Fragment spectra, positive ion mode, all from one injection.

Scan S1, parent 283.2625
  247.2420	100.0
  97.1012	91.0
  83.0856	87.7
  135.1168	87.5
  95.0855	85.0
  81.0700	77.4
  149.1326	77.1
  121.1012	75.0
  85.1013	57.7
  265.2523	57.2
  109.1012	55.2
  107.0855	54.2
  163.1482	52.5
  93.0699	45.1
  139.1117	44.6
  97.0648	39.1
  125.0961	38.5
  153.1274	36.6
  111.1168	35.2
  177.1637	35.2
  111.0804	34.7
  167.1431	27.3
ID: Ion formula C18H35O2+; adduct and structure open. Confidence 1.00. Elutes at 5.6 min.

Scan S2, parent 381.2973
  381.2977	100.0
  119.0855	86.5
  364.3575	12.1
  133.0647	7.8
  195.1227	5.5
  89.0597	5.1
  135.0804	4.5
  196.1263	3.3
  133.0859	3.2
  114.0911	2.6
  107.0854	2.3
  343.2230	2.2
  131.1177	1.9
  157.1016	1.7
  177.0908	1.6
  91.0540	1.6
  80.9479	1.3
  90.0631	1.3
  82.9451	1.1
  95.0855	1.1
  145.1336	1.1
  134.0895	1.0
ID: C21H42NaO4+; most likely C21H42O4 as [M+Na]+. No structure assigned. Another ion of the same compound would help confirm this. Confidence 0.92. Elutes at 5.7 min.

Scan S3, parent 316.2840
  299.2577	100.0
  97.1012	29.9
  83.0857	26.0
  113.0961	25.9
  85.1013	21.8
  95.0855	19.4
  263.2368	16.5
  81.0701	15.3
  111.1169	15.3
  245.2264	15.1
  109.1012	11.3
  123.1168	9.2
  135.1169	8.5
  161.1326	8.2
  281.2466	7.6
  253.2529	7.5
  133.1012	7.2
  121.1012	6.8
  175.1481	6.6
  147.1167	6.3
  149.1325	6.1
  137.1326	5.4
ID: C18H38NO3+; most likely C18H34O3 as [M+NH4]+. No structure assigned. Likely class: Fatty Acyls. Confidence 0.96. Elutes at 5.7 min.
Possible structures for C18H34O3 [M+NH4]+ (probability): FA 18:1+1O, CCCCCCCCC1OC1CCCCCCCC(=O)O: 0.29 | 10-Oxooctadecanoic acid, CCCCCCCCC(=O)CCCCCCCCC(=O)O: 0.25 | 9-Oxooctadecanoic acid, CCCCCCCCCC(=O)CCCCCCCC(=O)O: 0.04 | not listed: 0.42

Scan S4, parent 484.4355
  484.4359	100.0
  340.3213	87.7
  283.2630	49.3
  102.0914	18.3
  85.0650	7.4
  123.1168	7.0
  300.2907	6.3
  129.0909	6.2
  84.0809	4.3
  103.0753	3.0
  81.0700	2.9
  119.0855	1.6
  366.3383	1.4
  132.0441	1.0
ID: Ion formula C29H58NO4+; adduct and structure open. Confidence 0.92. Elutes at 5.7 min.

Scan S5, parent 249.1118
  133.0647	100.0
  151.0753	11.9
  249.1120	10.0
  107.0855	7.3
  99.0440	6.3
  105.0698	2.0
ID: Ion formula C14H17O4+; adduct and structure open. Confidence 1.00. Elutes at 5.7 min.

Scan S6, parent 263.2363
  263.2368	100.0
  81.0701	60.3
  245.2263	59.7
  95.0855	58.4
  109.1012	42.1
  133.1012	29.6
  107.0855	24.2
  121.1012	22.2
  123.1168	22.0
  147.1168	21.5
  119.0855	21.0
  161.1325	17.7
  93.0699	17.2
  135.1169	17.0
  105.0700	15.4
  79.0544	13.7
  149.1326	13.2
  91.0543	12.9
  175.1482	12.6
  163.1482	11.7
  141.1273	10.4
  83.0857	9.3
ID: Ion formula C18H31O+; adduct and structure open. Confidence 1.00. Elutes at 5.8 min.

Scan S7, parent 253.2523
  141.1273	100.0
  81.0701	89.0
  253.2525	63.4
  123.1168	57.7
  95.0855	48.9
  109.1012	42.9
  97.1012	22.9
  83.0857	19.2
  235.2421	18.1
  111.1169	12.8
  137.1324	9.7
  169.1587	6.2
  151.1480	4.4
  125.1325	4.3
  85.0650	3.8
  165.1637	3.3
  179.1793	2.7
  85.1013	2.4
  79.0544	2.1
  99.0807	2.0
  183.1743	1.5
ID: Ion formula C17H33O+; adduct and structure open. Confidence 1.00. Elutes at 5.8 min.

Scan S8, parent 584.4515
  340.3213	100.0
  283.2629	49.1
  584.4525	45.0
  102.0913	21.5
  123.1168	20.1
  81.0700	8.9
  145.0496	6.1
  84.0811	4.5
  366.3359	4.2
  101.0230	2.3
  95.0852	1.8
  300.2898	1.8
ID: C33H62NO7+; most likely C33H61NO7 as [M+H]+. No structure assigned. Confidence 0.93. Elutes at 5.9 min.
Possible structures for C33H61NO7 [M+H]+ (probability): CCCCCCCCCCCCCCCC(=O)OCCN1C(C)(C)CC(OC(=O)CCC(=O)OCCO)CC1(C)C (in silico): 0.19 | not listed: 0.81

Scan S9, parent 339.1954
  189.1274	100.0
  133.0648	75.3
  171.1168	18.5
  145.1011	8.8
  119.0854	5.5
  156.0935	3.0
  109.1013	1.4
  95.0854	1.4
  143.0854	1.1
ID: Tentative composition C22H27O3+. Confidence 0.83. Elutes at 6.0 min.

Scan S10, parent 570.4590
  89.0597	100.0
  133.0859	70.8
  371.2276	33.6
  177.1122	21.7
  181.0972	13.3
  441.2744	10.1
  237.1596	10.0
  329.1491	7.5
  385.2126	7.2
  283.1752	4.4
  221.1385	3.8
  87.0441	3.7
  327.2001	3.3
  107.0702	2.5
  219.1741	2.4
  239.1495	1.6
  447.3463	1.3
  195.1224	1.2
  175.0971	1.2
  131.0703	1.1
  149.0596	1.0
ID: C29H64NO9+; most likely C29H60O9 as [M+NH4]+. No structure assigned. Likely class: Organooxygen compounds. Confidence 0.94. Elutes at 6.0 min.
Possible structures for C29H60O9 [M+NH4]+ (probability): CCCCCCCCCCCC(C)OCCOCCOCCOCCOCCOCCOCCOCCO: 0.26 | CCCCCCCCCCCCCOCCOCCOCCOCCOCCOCCOCCOCCO: 0.14 | CCCCCCCCCCC(CC)OCCOCCOCCOCCOCCOCCOCCOCCO (in silico): 0.04 | CCCCCCC(CCCCCC)OCCOCCOCCOCCOCCOCCOCCOCCO (in silico): 0.03 | not listed: 0.53

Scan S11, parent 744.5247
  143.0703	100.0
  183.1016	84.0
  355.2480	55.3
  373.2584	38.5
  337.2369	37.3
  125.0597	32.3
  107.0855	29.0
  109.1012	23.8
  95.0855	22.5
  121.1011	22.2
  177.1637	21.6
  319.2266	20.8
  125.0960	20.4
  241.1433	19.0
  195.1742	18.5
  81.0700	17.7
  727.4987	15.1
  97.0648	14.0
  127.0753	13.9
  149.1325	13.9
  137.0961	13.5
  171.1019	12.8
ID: C40H74NO11+; most likely C40H70O11 as [M+NH4]+. No structure assigned. Confidence 0.97. Elutes at 6.0 min.

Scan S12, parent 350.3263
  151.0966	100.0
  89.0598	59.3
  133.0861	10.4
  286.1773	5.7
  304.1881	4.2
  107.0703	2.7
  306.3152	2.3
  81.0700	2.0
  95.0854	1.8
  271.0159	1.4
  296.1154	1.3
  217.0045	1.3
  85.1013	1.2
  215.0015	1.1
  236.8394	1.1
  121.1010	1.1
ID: C19H44NO4+; most likely C19H40O4 as [M+NH4]+. No structure assigned. Confidence 0.93. Elutes at 6.1 min.
Possible structures for C19H40O4 [M+NH4]+ (probability): 2-[2-(2-tridecoxyethoxy)ethoxy]ethanol, CCCCCCCCCCCCCOCCOCCOCCO: 0.50 | 2-[2-(2-tridecan-2-yloxyethoxy)ethoxy]ethanol, CCCCCCCCCCCC(C)OCCOCCOCCO: 0.09 | not listed: 0.41

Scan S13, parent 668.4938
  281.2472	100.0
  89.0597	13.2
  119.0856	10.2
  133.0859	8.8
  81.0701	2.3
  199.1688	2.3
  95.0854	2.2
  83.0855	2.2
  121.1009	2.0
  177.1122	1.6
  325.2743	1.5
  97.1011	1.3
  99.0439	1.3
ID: C34H70NO11+; most likely C34H66O11 as [M+NH4]+. No structure assigned. Confidence 0.96. Elutes at 6.2 min.

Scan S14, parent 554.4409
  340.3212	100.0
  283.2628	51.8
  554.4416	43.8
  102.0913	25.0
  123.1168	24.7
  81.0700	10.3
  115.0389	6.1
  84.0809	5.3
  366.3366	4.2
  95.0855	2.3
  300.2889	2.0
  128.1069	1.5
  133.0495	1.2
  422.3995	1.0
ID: Ion formula C32H60NO6+; adduct and structure open. Confidence 0.96. Elutes at 6.3 min.

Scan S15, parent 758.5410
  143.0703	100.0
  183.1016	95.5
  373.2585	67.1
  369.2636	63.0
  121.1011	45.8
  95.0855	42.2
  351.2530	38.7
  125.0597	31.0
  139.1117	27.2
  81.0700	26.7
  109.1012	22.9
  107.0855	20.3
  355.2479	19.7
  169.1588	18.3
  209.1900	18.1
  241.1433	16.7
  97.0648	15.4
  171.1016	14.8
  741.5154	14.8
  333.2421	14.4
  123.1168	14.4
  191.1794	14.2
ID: C41H76NO11+; most likely C41H72O11 as [M+NH4]+. No structure assigned. Confidence 0.98. Elutes at 6.3 min.

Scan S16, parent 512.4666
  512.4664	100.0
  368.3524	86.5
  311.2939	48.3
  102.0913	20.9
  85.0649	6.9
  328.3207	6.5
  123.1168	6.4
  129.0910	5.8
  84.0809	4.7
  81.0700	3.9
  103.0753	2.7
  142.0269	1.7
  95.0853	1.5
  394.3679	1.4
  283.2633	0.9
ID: Ion formula C31H62NO4+; adduct and structure open. Confidence 0.97. Elutes at 6.3 min.

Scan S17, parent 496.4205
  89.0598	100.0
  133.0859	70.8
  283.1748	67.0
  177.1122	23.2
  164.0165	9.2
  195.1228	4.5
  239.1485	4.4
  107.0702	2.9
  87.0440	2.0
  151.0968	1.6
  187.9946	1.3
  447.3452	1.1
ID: C26H58NO7+; most likely C26H54O7 as [M+NH4]+. No structure assigned. Likely class: Organooxygen compounds. Confidence 0.92. Elutes at 6.3 min.
Possible structures for C26H54O7 [M+NH4]+ (probability): 3,6,9,12,15,18-Hexaoxadotriacontan-1-ol, CCCCCCCCCCCCCCOCCOCCOCCOCCOCCOCCO: 0.30 | CCCCCCCCCCCCC(C)OCCOCCOCCOCCOCCOCCO (in silico): 0.07 | not listed: 0.63

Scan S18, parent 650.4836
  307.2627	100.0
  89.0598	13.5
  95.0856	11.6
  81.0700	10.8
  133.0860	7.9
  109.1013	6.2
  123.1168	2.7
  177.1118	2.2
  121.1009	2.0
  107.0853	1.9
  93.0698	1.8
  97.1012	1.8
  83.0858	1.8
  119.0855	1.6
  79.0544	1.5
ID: C34H68NO10+; most likely C34H64O10 as [M+NH4]+. No structure assigned. Confidence 0.94. Elutes at 6.4 min.
Possible structures for C34H64O10 [M+NH4]+ (probability): CCCCCC=CCC=CCCCCCCCC(=O)OCCOCCOCCOCCOCCOCCOCCOCCO (in silico): 0.19 | not listed: 0.81

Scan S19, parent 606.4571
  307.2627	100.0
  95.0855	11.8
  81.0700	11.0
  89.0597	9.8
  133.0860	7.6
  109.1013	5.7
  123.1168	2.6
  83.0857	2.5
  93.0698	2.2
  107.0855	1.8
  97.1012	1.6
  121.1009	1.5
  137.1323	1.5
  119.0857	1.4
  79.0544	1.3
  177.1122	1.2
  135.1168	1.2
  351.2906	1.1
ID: C32H64NO9+; most likely C32H60O9 as [M+NH4]+. No structure assigned. Confidence 0.90. Elutes at 6.4 min.
Possible structures for C32H60O9 [M+NH4]+ (probability): CCCCCC=CCC=CCCCCCCCC(=O)OCCOCCOCCOCCOCCOCCOCCO (in silico): 0.18 | not listed: 0.82

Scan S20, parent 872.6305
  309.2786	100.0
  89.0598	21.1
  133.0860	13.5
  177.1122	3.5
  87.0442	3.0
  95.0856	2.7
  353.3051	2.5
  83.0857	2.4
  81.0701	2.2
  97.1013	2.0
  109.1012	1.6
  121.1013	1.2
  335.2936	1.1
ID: C44H90NO15+; most likely C44H86O15 as [M+NH4]+. No structure assigned. Confidence 0.93. Elutes at 6.6 min.
Possible structures for C44H86O15 [M+NH4]+ (probability): CCCCCCCCC=CCCCCCCCC(=O)OCCOCCOCCOCCOCCOCCOCCOCCOCCOCCOCCOCCOCCO (in silico): 0.20 | not listed: 0.80

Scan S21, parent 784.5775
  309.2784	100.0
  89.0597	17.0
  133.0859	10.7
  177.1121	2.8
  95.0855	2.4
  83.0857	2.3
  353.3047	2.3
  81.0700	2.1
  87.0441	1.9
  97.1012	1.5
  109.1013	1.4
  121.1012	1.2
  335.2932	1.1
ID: C40H82NO13+; most likely C40H78O13 as [M+NH4]+. No structure assigned. Confidence 0.98. Elutes at 6.7 min.
Possible structures for C40H78O13 [M+NH4]+ (probability): CCCCCCCCC=CCCCCCCCC(=O)OCCOCCOCCOCCOCCOCCOCCOCCOCCOCCOCCO (in silico): 0.20 | not listed: 0.80

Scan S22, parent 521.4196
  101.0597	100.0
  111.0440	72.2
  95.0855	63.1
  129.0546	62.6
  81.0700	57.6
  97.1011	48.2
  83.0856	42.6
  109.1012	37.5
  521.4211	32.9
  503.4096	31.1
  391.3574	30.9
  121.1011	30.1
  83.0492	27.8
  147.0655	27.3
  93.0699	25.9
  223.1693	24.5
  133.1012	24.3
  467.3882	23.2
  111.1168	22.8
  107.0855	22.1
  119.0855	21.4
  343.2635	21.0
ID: Tentative composition C32H57O5+. Confidence 0.72. Elutes at 6.7 min.

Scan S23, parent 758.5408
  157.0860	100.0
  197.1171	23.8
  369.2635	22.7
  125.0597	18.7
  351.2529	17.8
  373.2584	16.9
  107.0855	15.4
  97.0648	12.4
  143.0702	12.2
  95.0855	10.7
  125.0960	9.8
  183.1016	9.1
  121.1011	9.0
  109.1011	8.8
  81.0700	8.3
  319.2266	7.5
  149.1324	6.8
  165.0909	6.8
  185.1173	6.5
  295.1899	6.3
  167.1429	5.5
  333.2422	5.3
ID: C41H76NO11+; most likely C41H72O11 as [M+NH4]+. No structure assigned. Confidence 0.94. Elutes at 6.7 min.

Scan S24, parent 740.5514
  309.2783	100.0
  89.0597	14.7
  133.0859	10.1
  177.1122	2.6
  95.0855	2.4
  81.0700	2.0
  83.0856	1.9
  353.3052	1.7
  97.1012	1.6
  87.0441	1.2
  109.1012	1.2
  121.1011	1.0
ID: C38H78NO12+; most likely C38H74O12 as [M+NH4]+. No structure assigned. Confidence 1.00. Elutes at 6.7 min.
Possible structures for C38H74O12 [M+NH4]+ (probability): CCCCCCCCC=CCCCCCCCC(=O)OCCOCCOCCOCCOCCOCCOCCOCCOCCOCCO (in silico): 0.22 | not listed: 0.78

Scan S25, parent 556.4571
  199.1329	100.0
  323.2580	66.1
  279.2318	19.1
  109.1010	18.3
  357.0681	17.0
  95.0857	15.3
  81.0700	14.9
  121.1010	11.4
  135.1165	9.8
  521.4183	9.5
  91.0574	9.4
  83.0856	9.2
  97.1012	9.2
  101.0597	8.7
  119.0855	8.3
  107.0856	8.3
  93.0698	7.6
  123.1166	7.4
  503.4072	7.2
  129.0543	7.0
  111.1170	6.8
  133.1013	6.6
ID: C32H62NO6+; most likely C32H58O6 as [M+NH4]+. No structure assigned. Confidence 0.94. Elutes at 6.7 min.

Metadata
Sample origin: Homo sapiens
Acquired on: Q Exactive
Extract: methanol-water (1:1)
Clinical group: no disease reported
Material: tooth powder
Method: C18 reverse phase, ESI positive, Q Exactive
Study: phase2 1000 teeth
Keywords: Teeth, Stains
